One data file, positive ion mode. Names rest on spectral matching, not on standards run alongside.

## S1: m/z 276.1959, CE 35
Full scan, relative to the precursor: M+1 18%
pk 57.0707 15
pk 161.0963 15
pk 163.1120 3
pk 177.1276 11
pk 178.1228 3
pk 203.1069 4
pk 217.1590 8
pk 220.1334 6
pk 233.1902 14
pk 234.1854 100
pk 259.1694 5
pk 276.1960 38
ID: Composition C17H26NO2+; not identified further. tR 4.2 min.
Candidates for C17H25NO2 [M+H]+, with the chance of each: CC(C)(C)c1cc(C2CC(=O)N2)cc(C(C)(C)C)c1O (in silico) (10%) | 3-(3,5-ditert-butyl-2-hydroxyphenyl)prop-2-enamide, CC(C)(C)c1cc(C=CC(N)=O)c(O)c(C(C)(C)C)c1 (3%) | something else (87%)

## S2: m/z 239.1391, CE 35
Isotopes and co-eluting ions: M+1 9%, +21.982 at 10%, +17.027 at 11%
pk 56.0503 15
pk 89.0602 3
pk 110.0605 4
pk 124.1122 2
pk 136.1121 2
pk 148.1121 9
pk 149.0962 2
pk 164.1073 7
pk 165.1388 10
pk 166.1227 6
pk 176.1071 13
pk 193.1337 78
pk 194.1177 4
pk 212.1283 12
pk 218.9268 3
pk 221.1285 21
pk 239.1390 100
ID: Composition C12H19N2O3+; not identified further. tR 4.1 min.

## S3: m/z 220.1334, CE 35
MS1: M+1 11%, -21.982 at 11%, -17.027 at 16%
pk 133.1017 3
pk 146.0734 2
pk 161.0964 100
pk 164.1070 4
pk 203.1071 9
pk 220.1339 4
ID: Composition C13H18NO2+; not identified further. tR 4.2 min.

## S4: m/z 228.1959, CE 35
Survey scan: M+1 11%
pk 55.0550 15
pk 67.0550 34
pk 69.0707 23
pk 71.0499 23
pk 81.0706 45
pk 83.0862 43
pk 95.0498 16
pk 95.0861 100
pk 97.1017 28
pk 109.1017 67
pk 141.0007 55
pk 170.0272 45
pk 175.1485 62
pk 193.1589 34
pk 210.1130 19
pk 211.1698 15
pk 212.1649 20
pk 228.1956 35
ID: Composition C13H26NO2+; not identified further. tR 4.1 min.

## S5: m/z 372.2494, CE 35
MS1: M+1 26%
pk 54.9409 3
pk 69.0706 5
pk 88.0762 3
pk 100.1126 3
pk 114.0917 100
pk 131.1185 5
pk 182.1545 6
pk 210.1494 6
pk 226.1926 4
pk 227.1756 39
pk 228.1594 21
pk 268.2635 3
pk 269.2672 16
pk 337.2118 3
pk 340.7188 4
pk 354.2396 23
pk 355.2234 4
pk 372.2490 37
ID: Likely formula C18H33N3O5 ([M+H]+, ion C18H34N3O5+). tR 4.2 min.
Candidates for C18H33N3O5 [M+H]+, with the chance of each: NC(=O)CCCCCNC(=O)CCCCCNC(=O)CCCCC(=O)O (in silico) (12%) | CC(=O)CCC(NC(=O)CCCCCNC(=O)CCCCCN)C(=O)O (in silico) (3%) | something else (85%)

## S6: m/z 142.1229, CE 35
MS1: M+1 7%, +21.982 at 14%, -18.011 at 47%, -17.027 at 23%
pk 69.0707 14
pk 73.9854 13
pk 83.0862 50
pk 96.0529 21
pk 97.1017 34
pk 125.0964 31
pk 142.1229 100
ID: Composition C8H16NO+; not identified further. tR 4.2 min.

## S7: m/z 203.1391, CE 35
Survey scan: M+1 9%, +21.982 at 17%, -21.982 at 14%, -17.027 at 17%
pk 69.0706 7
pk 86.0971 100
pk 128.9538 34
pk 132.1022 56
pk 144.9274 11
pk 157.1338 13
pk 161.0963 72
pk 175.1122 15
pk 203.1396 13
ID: Likely formula C9H18N2O3 ([M+H]+, ion C9H19N2O3+). Class: Carboxylic acids and derivatives. tR 4.1 min.
Candidates for C9H18N2O3 [M+H]+, with the chance of each: Ala-Ile, CCC(C)C(NC(=O)C(C)N)C(=O)O (11%) | Ala-Leu, CC(C)CC(NC(=O)C(C)N)C(=O)O (6%) | something else (83%)

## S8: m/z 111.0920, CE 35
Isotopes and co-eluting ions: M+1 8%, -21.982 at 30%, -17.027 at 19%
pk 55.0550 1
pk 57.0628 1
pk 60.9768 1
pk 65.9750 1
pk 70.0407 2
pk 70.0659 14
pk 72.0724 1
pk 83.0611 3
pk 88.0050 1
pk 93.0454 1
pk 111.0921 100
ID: Composition C6H11N2+; not identified further. tR 4.1 min.

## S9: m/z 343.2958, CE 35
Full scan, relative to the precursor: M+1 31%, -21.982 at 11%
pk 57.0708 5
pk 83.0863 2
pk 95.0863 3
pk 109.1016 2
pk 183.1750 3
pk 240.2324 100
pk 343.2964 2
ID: [M]+, C19H39N2O3, C(CCNC(=O)CCCCCCCCCCC)[N+](C)(C)CC(=O)O, Lauramidopropyl betaine [level 2] The spectrum does not place double bonds or branches. (Organic acids and derivatives / Carboxylic acids and derivatives). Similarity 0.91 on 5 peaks. tR 4.2 min.

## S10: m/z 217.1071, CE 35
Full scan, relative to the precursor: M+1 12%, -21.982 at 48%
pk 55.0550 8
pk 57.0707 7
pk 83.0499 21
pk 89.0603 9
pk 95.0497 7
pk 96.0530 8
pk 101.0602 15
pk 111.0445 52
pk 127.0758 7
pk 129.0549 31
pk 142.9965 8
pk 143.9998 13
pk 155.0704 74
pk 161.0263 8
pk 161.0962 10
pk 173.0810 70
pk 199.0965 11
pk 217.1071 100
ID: Composition C10H17O5+; not identified further. tR 4.1 min.

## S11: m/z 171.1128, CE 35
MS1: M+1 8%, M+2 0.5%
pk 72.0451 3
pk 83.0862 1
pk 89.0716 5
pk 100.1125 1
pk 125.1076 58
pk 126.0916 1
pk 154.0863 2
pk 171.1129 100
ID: Likely formula C8H14N2O2 ([M+H]+, ion C8H15N2O2+). tR 4.1 min.

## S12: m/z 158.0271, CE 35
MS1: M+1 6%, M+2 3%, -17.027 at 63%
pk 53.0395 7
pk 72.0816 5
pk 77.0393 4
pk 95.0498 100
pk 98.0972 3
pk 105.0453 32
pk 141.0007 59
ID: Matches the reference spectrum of Benzenesulfonamide. Formula C6H7NO2S, ion [M+H]+, structure N=S(=O)(O)c1ccccc1. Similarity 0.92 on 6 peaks. tR 4.1 min.

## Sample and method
MS platform: Q Exactive
Preparation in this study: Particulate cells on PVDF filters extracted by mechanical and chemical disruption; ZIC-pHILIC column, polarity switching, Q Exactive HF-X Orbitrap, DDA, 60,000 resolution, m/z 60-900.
This injection: run type: pooled QC; method: HILIC positive mode DDA; material: Marine particulate matter; chromatography: HILIC; SeQuant ZIC- pHILIC (150 x 2.1mm,5um)
Title: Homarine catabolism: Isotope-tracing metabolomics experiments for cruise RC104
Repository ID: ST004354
